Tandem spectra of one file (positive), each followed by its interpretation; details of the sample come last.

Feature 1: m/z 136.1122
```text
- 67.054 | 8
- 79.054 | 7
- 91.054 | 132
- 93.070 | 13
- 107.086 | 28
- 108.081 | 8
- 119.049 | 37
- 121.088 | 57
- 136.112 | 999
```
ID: The ion is C9H14N+. Eluted at 2.9 min.
Peak assignments: 67.054 C5H7+; 79.054 C6H7+; 91.054 C7H7+; 93.070 C7H9+; 107.086 C8H11+; 108.081 C7H10N+; 121.088 C8H11N+•; 136.112 C9H14N+ precursor

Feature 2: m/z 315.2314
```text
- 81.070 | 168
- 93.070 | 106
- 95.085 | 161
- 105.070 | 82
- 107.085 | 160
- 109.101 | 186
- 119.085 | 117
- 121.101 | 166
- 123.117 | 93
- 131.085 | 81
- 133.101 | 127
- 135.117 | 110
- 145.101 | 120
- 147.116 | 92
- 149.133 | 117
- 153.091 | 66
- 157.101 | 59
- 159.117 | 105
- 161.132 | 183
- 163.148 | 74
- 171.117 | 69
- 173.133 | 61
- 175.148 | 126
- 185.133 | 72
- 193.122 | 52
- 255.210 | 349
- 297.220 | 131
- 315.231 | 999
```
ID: The ion is C21H31O2+. Eluted at 4.3 min.
Peak assignments: 81.070 C6H9+; 93.070 C7H9+; 95.085 C7H11+; 105.070 C8H9+; 107.085 C8H11+; 109.101 C8H13+; 119.085 C9H11+; 121.101 C9H13+; 123.117 C9H15+; 131.085 C10H11+; 133.101 C10H13+; 135.117 C10H15+; 145.101 C11H13+; 147.116 C11H15+; 149.133 C11H17+; 153.091 C9H13O2+; 157.101 C12H13+; 159.117 C12H15+; 161.132 C12H17+; 163.148 C12H19+; 171.117 C13H15+; 173.133 C13H17+; 175.148 C13H19+; 185.133 C14H17+; 193.122 C12H17O2+; 255.210 C19H27+; 297.220 C21H29O+; 315.231 C21H31O2+ precursor

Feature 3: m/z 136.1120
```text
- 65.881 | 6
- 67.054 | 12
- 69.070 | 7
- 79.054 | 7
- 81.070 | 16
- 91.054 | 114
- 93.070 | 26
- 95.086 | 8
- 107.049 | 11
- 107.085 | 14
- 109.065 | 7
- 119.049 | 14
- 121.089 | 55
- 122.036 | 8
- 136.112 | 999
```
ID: The ion is C9H14N+. Eluted at 3.3 min.
Peak assignments: 67.054 C5H7+; 69.070 C5H9+; 79.054 C6H7+; 81.070 C6H9+; 91.054 C7H7+; 93.070 C7H9+; 95.086 C7H11+; 107.085 C8H11+; 121.089 C8H11N+•; 136.112 C9H14N+ precursor

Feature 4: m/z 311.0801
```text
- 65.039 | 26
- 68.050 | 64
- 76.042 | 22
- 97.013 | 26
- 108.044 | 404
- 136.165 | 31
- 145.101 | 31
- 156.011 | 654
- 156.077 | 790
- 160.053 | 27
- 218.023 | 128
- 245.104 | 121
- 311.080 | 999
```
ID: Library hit: Sulfadimethoxine; C12H14N4O4S; [M+H]+; c1(S(=O)(=O)Nc2cc(OC)nc(OC)n2)ccc(N)cc1. Compound class: Benzenoids > Benzene and substituted derivatives. Eluted at 3.8 min.
Peak assignments: 108.044 C6H6NO+; 156.011 C6H6NO2S+ from *S(=O)(=O)c1ccc(N)cc1; 156.077 C6H10N3O2+ from *Nc1cc(OC)nc(OC)n1; 218.023 C6H8N3O4S+ from *S(=O)(=O)Nc1cc(OC)nc(OC)n1; 245.104 C12H13N4O2+; 311.080 C12H15N4O4S+ precursor

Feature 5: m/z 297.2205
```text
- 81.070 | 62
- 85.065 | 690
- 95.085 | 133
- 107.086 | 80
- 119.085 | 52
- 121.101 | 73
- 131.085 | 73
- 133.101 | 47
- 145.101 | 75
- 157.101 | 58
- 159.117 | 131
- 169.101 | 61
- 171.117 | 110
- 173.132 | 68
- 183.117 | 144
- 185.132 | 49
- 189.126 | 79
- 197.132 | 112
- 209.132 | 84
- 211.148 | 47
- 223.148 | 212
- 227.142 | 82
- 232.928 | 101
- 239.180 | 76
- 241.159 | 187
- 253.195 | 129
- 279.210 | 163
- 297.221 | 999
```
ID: The ion is C21H29O+. Likely class: Steroids and steroid derivatives. Eluted at 5.1 min.
Peak assignments: 81.070 C6H9+; 85.065 C5H9O+; 95.085 C7H11+; 107.086 C8H11+; 119.085 C9H11+; 121.101 C9H13+; 131.085 C10H11+; 133.101 C10H13+; 145.101 C11H13+; 157.101 C12H13+; 159.117 C12H15+; 169.101 C13H13+; 171.117 C13H15+; 173.132 C13H17+; 183.117 C14H15+; 185.132 C14H17+; 189.126 C13H17O+; 197.132 C15H17+; 209.132 C16H17+; 211.148 C16H19+; 223.148 C17H19+; 227.142 C16H19O+; 239.180 C18H23+; 241.159 C17H21O+; 253.195 C19H25+; 279.210 C21H27+; 297.221 C21H29O+ precursor

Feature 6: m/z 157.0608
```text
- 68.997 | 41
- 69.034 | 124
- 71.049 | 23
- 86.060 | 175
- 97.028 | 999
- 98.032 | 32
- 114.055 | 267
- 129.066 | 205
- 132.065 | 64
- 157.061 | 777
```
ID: C6H9N2O3+; most likely C6H8N2O3 as [M+H]+. No structure assigned. Likely class: Diazines. Eluted at 3.9 min.
Peak assignments: 68.997 C3HO2+; 69.034 C4H5O+; 86.060 C4H8NO+; 97.028 C5H5O2+; 114.055 C5H8NO2+; 129.066 C5H9N2O2+; 157.061 C6H9N2O3+ precursor
Structure candidates for C6H8N2O3 [M+H]+, most likely first: 5-ethyl-1,3-diazinane-2,4,6-trione, CCC1C(=O)NC(=O)NC1=O: 0.44; 6-(hydroxymethylidene)-5-methyl-1,3-diazinane-2,4-dione, CC1C(=O)NC(=O)NC1=CO: 0.09; 4-methyl-2,6-dioxo-1,3-diazinane-5-carbaldehyde, CC1NC(=O)NC(=O)C1C=O: 0.04; none of these: 0.43

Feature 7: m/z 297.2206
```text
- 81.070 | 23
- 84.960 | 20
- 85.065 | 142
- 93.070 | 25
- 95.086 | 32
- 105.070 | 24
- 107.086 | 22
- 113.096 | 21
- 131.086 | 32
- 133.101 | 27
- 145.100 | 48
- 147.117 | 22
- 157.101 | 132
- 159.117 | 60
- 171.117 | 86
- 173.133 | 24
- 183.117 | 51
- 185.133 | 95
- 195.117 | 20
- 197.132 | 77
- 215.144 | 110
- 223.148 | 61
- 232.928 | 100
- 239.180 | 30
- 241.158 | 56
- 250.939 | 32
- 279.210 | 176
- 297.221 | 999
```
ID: The ion is C21H29O+. Likely class: Steroids and steroid derivatives. Eluted at 4.0 min.
Peak assignments: 81.070 C6H9+; 85.065 C5H9O+; 93.070 C7H9+; 95.086 C7H11+; 105.070 C8H9+; 107.086 C8H11+; 113.096 C7H13O+; 131.086 C10H11+; 133.101 C10H13+; 145.100 C11H13+; 147.117 C11H15+; 157.101 C12H13+; 159.117 C12H15+; 171.117 C13H15+; 173.133 C13H17+; 183.117 C14H15+; 185.133 C14H17+; 195.117 C15H15+; 197.132 C15H17+; 223.148 C17H19+; 239.180 C18H23+; 241.158 C17H21O+; 279.210 C21H27+; 297.221 C21H29O+ precursor
Structure candidates, most likely first: CC(=O)C1CCC2C3=CC=C4C=CCCC4(C)C3CCC12C as [M+H]+: 0.34; 7-Dehydropregnenolone, CC(=O)C1CCC2C3=CC=C4CC(O)CCC4(C)C3CCC12C as [M+H-H2O]+: 0.18; none of these: 0.48

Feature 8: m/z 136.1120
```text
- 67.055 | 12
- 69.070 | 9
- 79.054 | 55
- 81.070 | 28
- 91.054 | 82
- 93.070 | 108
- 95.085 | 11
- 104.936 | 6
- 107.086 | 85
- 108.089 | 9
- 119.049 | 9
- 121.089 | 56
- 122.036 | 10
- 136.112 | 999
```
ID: The ion is C9H14N+. Eluted at 4.1 min.
Peak assignments: 67.055 C5H7+; 69.070 C5H9+; 79.054 C6H7+; 81.070 C6H9+; 91.054 C7H7+; 93.070 C7H9+; 95.085 C7H11+; 107.086 C8H11+; 121.089 C8H11N+•; 136.112 C9H14N+ precursor

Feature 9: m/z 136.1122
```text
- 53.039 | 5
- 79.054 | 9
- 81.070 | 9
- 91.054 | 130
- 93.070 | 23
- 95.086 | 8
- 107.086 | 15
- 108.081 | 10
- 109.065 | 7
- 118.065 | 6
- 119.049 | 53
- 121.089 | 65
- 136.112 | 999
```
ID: The ion is C9H14N+. Eluted at 3.1 min.
Peak assignments: 53.039 C4H5+; 79.054 C6H7+; 81.070 C6H9+; 91.054 C7H7+; 93.070 C7H9+; 95.086 C7H11+; 107.086 C8H11+; 108.081 C7H10N+; 121.089 C8H11N+•; 136.112 C9H14N+ precursor

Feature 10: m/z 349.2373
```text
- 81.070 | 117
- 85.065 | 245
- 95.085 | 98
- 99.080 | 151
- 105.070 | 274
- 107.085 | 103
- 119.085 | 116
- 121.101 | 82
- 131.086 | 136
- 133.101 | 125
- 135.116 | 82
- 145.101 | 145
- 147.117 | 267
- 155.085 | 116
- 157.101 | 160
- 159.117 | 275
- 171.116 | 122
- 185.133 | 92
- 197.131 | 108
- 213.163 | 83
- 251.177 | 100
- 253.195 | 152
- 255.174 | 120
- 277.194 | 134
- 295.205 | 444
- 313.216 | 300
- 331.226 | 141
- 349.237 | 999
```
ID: The ion is C21H33O4+. Likely class: Steroids and steroid derivatives. Eluted at 3.8 min.
Peak assignments: 81.070 C6H9+; 85.065 C5H9O+; 95.085 C7H11+; 99.080 C6H11O+; 105.070 C8H9+; 107.085 C8H11+; 119.085 C9H11+; 121.101 C9H13+; 131.086 C10H11+; 133.101 C10H13+; 135.116 C10H15+; 145.101 C11H13+; 147.117 C11H15+; 155.085 C12H11+; 157.101 C12H13+; 159.117 C12H15+; 171.116 C13H15+; 185.133 C14H17+; 213.163 C16H21+; 253.195 C19H25+; 255.174 C18H23O+; 277.194 C21H25+; 295.205 C21H27O+; 313.216 C21H29O2+; 331.226 C21H31O3+; 349.237 C21H33O4+ precursor

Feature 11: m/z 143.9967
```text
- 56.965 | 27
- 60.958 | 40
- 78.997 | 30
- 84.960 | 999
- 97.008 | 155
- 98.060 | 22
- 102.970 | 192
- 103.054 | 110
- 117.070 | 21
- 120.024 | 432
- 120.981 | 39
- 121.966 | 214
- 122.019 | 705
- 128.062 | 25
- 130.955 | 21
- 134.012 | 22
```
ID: Unknown. Eluted at 3.6 min.

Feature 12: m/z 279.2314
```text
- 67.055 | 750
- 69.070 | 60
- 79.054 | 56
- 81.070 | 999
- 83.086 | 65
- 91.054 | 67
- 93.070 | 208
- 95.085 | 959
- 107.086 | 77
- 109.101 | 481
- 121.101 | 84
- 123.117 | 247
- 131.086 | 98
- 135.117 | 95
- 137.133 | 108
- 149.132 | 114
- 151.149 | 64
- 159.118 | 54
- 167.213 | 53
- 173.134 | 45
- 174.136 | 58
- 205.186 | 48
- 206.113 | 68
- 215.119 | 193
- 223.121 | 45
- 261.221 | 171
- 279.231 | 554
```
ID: The ion is C18H31O2+. Likely class: Fatty Acyls. Eluted at 4.7 min.
Peak assignments: 67.055 C5H7+; 69.070 C5H9+; 79.054 C6H7+; 81.070 C6H9+; 83.086 C6H11+; 91.054 C7H7+; 93.070 C7H9+; 95.085 C7H11+; 107.086 C8H11+; 109.101 C8H13+; 121.101 C9H13+; 123.117 C9H15+; 131.086 C10H11+; 135.117 C10H15+; 137.133 C10H17+; 149.132 C11H17+; 261.221 C18H29O+; 279.231 C18H31O2+ precursor

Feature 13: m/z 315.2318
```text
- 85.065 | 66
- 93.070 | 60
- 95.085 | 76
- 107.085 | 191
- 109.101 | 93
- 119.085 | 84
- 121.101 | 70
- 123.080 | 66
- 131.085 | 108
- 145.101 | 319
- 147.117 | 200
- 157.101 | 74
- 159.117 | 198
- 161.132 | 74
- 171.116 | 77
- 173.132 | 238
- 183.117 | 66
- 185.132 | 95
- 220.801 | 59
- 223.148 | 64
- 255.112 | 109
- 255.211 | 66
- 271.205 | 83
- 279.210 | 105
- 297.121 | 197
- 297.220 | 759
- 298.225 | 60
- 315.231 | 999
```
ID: The ion is C21H31O2+. Likely class: Steroids and steroid derivatives. Eluted at 4.0 min.
Peak assignments: 85.065 C5H9O+; 93.070 C7H9+; 95.085 C7H11+; 107.085 C8H11+; 109.101 C8H13+; 119.085 C9H11+; 121.101 C9H13+; 123.080 C8H11O+; 131.085 C10H11+; 145.101 C11H13+; 147.117 C11H15+; 157.101 C12H13+; 159.117 C12H15+; 161.132 C12H17+; 171.116 C13H15+; 173.132 C13H17+; 183.117 C14H15+; 185.132 C14H17+; 255.211 C19H27+; 271.205 C19H27O+; 279.210 C21H27+; 297.220 C21H29O+; 315.231 C21H31O2+ precursor

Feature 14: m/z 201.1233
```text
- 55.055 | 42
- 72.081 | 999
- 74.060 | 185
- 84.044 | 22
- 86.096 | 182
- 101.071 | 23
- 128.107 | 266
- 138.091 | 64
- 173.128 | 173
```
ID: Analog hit: ValylIsoleucine | CCC(C)C(NC(=O)C(N)C(C)C)C(=O)O | [M+H]+ | delta -30.0470 | -C2H6. So [M+H]+ of C9H16N2O3. The scaffold is a hypothesis. Eluted at 2.4 min.
Peak assignments: 55.055 C4H7+; 72.081 C4H10N+; 74.060 C3H8NO+; 86.096 C5H12N+

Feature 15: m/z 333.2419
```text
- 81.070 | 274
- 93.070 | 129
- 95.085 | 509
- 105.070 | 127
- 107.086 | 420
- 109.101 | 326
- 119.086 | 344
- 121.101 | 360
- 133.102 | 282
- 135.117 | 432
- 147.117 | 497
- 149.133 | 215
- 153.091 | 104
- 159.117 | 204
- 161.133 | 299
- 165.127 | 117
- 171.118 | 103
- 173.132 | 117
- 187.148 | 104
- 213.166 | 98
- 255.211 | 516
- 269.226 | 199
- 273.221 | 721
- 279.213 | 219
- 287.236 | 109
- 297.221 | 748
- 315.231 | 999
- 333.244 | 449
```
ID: C21H33O3+; most likely C21H32O3 as [M+H]+. No structure assigned. Eluted at 4.8 min.
Peak assignments: 81.070 C6H9+; 93.070 C7H9+; 95.085 C7H11+; 105.070 C8H9+; 107.086 C8H11+; 109.101 C8H13+; 119.086 C9H11+; 121.101 C9H13+; 133.102 C10H13+; 135.117 C10H15+; 147.117 C11H15+; 149.133 C11H17+; 153.091 C9H13O2+; 159.117 C12H15+; 161.133 C12H17+; 165.127 C11H17O+; 171.118 C13H15+; 173.132 C13H17+; 187.148 C14H19+; 255.211 C19H27+; 269.226 C20H29+; 273.221 C19H29O+; 287.236 C20H31O+; 297.221 C21H29O+; 315.231 C21H31O2+; 333.244 C21H33O3+ precursor
Structure candidates for C21H32O3 [M+H]+, most likely first: Alfaxalone, CC(=O)C1CCC2C3CCC4CC(O)CCC4(C)C3C(=O)CC12C: 0.24; CC(=O)C1CCC2C3CCC4CCC(O)CC4(C)C3C(=O)CC12C: 0.06; CC(=O)C1CCC2C3CCC4CCCC(O)C4(C)C3C(=O)CC12C: 0.05; CC(=O)C1CCC2C3CCC4CC(O)C(=O)CC4(C)C3CCC12C: 0.05; CC(=O)C1CCC2(C)C(CCC3C4CCC(=O)OC4(C)CCC32)C1 (in silico): 0.03; none of these: 0.57

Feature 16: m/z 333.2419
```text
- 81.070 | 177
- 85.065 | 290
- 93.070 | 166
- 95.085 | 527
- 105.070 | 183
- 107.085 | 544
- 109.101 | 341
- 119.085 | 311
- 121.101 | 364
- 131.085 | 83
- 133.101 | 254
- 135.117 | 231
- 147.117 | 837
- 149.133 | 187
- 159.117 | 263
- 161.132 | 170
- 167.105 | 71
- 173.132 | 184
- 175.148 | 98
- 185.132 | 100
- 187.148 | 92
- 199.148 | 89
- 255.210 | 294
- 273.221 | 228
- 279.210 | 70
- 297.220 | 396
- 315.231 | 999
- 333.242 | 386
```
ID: C21H33O3+; most likely C21H32O3 as [M+H]+. No structure assigned. Eluted at 5.0 min.
Peak assignments: 81.070 C6H9+; 85.065 C5H9O+; 93.070 C7H9+; 95.085 C7H11+; 105.070 C8H9+; 107.085 C8H11+; 109.101 C8H13+; 119.085 C9H11+; 121.101 C9H13+; 131.085 C10H11+; 133.101 C10H13+; 135.117 C10H15+; 147.117 C11H15+; 149.133 C11H17+; 159.117 C12H15+; 161.132 C12H17+; 173.132 C13H17+; 175.148 C13H19+; 185.132 C14H17+; 187.148 C14H19+; 199.148 C15H19+; 255.210 C19H27+; 273.221 C19H29O+; 279.210 C21H27+; 297.220 C21H29O+; 315.231 C21H31O2+; 333.242 C21H33O3+ precursor
Structure candidates for C21H32O3 [M+H]+, most likely first: Alfaxalone, CC(=O)C1CCC2C3CCC4CC(O)CCC4(C)C3C(=O)CC12C: 0.24; CC(=O)C1CCC2C3CCC4CCC(O)CC4(C)C3C(=O)CC12C: 0.06; CC(=O)C1CCC2C3CCC4CCCC(O)C4(C)C3C(=O)CC12C: 0.05; CC(=O)C1CCC2C3CCC4CC(O)C(=O)CC4(C)C3CCC12C: 0.05; CC(=O)C1CCC2(C)C(CCC3C4CCC(=O)OC4(C)CCC32)C1 (in silico): 0.03; none of these: 0.57

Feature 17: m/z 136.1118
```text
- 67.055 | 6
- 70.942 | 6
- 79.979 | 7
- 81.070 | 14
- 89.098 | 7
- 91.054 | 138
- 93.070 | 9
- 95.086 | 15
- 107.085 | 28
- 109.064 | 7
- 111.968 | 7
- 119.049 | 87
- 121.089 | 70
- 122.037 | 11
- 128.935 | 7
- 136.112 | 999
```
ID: The ion is C9H14N+. Eluted at 4.7 min.
Peak assignments: 67.055 C5H7+; 81.070 C6H9+; 91.054 C7H7+; 93.070 C7H9+; 95.086 C7H11+; 107.085 C8H11+; 121.089 C8H11N+•; 136.112 C9H14N+ precursor

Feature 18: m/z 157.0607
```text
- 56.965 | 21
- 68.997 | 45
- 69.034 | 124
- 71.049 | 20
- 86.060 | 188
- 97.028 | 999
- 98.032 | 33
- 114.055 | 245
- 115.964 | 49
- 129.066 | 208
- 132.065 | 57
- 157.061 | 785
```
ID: The ion is C6H9N2O3+. Likely class: Diazines. Eluted at 4.1 min.
Peak assignments: 68.997 C3HO2+; 69.034 C4H5O+; 86.060 C4H8NO+; 97.028 C5H5O2+; 114.055 C5H8NO2+; 129.066 C5H9N2O2+; 157.061 C6H9N2O3+ precursor

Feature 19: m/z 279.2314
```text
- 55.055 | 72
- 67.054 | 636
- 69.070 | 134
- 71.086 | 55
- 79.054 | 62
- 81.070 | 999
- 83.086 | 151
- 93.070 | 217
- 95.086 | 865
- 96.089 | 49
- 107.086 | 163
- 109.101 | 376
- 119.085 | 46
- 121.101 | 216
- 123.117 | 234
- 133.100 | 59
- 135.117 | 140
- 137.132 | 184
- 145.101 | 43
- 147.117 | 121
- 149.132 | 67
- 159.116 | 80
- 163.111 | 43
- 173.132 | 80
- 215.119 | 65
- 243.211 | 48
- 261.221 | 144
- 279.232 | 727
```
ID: The ion is C18H31O2+. Likely class: Fatty Acyls. Eluted at 4.5 min.
Peak assignments: 55.055 C4H7+; 67.054 C5H7+; 69.070 C5H9+; 71.086 C5H11+; 79.054 C6H7+; 81.070 C6H9+; 83.086 C6H11+; 93.070 C7H9+; 95.086 C7H11+; 107.086 C8H11+; 109.101 C8H13+; 119.085 C9H11+; 121.101 C9H13+; 123.117 C9H15+; 133.100 C10H13+; 135.117 C10H15+; 137.132 C10H17+; 145.101 C11H13+; 147.117 C11H15+; 149.132 C11H17+; 163.111 C11H15O+; 243.211 C18H27+; 261.221 C18H29O+; 279.232 C18H31O2+ precursor

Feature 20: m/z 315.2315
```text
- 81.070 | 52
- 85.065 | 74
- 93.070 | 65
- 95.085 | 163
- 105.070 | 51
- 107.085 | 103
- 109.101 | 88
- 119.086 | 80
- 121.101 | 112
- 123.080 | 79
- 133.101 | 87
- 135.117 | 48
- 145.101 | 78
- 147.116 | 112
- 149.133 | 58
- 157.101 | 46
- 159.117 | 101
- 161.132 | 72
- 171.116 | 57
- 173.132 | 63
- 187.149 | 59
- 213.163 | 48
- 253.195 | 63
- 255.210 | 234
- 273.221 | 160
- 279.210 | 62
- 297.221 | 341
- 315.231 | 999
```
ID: The ion is C21H31O2+. Likely class: Steroids and steroid derivatives. Eluted at 4.8 min.
Peak assignments: 81.070 C6H9+; 85.065 C5H9O+; 93.070 C7H9+; 95.085 C7H11+; 105.070 C8H9+; 107.085 C8H11+; 109.101 C8H13+; 119.086 C9H11+; 121.101 C9H13+; 123.080 C8H11O+; 133.101 C10H13+; 135.117 C10H15+; 145.101 C11H13+; 147.116 C11H15+; 149.133 C11H17+; 157.101 C12H13+; 159.117 C12H15+; 161.132 C12H17+; 171.116 C13H15+; 173.132 C13H17+; 187.149 C14H19+; 213.163 C16H21+; 253.195 C19H25+; 255.210 C19H27+; 273.221 C19H29O+; 279.210 C21H27+; 297.221 C21H29O+; 315.231 C21H31O2+ precursor

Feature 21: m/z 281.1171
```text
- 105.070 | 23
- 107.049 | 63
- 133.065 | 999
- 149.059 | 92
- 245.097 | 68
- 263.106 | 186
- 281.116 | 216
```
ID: The ion is C18H17O3+. Likely class: Furanoid lignans. Eluted at 3.6 min.
Peak assignments: 107.049 C7H7O+; 133.065 C9H9O+; 149.059 C9H9O2+; 263.106 C18H15O2+; 281.116 C18H17O3+ precursor

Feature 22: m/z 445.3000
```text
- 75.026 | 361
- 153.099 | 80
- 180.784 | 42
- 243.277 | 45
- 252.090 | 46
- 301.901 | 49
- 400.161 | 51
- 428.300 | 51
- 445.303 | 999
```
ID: No annotation. Eluted at 4.9 min.

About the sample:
Source: Rattus
Mass spectrometer: Q Exactive
Preparation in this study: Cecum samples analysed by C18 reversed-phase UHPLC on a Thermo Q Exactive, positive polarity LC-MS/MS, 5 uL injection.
Material: cecum
Method: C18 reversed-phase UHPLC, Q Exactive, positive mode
Title: SEED - Rat Cecum
Accession: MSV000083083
